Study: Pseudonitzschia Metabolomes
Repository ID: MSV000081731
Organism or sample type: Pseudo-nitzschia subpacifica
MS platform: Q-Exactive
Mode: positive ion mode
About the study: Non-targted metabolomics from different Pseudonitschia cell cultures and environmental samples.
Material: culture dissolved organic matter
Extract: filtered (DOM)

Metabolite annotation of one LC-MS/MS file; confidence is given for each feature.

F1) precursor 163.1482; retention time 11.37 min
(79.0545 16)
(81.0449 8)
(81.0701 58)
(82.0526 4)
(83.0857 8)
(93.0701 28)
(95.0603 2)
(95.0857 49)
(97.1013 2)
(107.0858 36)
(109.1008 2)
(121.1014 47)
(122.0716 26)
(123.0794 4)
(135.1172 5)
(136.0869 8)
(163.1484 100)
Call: Composition C12H19+; not identified further.
Fragment ions: 79.0545 C6H7+; 81.0701 C6H9+; 83.0857 C6H11+; 93.0701 C7H9+; 95.0857 C7H11+; 107.0858 C8H11+; 109.1008 C8H13+; 121.1014 C9H13+; 135.1172 C10H15+; 163.1484 C12H19+ precursor

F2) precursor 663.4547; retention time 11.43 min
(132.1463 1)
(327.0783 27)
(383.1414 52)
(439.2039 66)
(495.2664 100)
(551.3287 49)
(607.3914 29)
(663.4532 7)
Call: Composition C42H64O4P+; not identified further.
Fragment ions: 327.0783 C18H16O4P+; 383.1414 C22H24O4P+; 439.2039 C26H32O4P+; 495.2664 C30H40O4P+; 551.3287 C34H48O4P+; 607.3914 C38H56O4P+; 663.4532 C42H64O4P+ precursor

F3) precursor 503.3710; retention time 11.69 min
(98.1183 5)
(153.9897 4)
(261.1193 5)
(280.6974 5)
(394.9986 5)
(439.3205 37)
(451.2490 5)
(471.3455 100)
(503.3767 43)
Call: No annotation.

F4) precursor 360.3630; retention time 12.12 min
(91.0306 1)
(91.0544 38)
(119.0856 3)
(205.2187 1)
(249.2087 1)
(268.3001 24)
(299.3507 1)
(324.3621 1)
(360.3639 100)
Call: Composition C25H46N+; not identified further.
Fragment ions: 91.0544 C7H7+; 119.0856 C9H11+; 268.3001 C18H38N+; 360.3639 C25H46N+ precursor

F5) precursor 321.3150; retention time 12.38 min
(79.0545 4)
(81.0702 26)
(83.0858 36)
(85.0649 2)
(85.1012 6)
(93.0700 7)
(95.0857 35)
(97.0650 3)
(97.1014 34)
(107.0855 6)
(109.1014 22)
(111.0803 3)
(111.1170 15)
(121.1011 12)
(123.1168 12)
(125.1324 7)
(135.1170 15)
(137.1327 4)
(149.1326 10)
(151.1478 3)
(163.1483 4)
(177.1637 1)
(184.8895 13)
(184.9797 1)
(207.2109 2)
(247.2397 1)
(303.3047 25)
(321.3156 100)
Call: Composition C22H41O+; not identified further. Possibly formed in the source.
Fragment ions: 79.0545 C6H7+; 81.0702 C6H9+; 83.0858 C6H11+; 85.0649 C5H9O+; 85.1012 C6H13+; 93.0700 C7H9+; 95.0857 C7H11+; 97.0650 C6H9O+; 97.1014 C7H13+; 107.0855 C8H11+; 109.1014 C8H13+; 111.0803 C7H11O+; 111.1170 C8H15+; 121.1011 C9H13+; 123.1168 C9H15+; 125.1324 C9H17+; 135.1170 C10H15+; 137.1327 C10H17+; 149.1326 C11H17+; 151.1478 C11H19+; 163.1483 C12H19+; 207.2109 C15H27+; 303.3047 C22H39+; 321.3156 C22H41O+ precursor

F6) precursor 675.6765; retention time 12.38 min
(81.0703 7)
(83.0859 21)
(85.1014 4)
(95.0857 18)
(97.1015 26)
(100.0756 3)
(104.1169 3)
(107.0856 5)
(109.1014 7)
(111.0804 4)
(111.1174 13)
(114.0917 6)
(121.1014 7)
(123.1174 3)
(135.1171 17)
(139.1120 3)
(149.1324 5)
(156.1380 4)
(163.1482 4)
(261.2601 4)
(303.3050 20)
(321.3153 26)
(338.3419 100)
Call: Composition C44H87N2O2+; not identified further.
Fragment ions: 81.0703 C6H9+; 83.0859 C6H11+; 95.0857 C7H11+; 97.1015 C7H13+; 107.0856 C8H11+; 109.1014 C8H13+; 111.0804 C7H11O+; 111.1174 C8H15+; 114.0917 C6H12NO+; 121.1014 C9H13+; 135.1171 C10H15+; 149.1324 C11H17+; 303.3050 C22H39+; 321.3153 C22H41O+; 338.3419 C22H44NO+
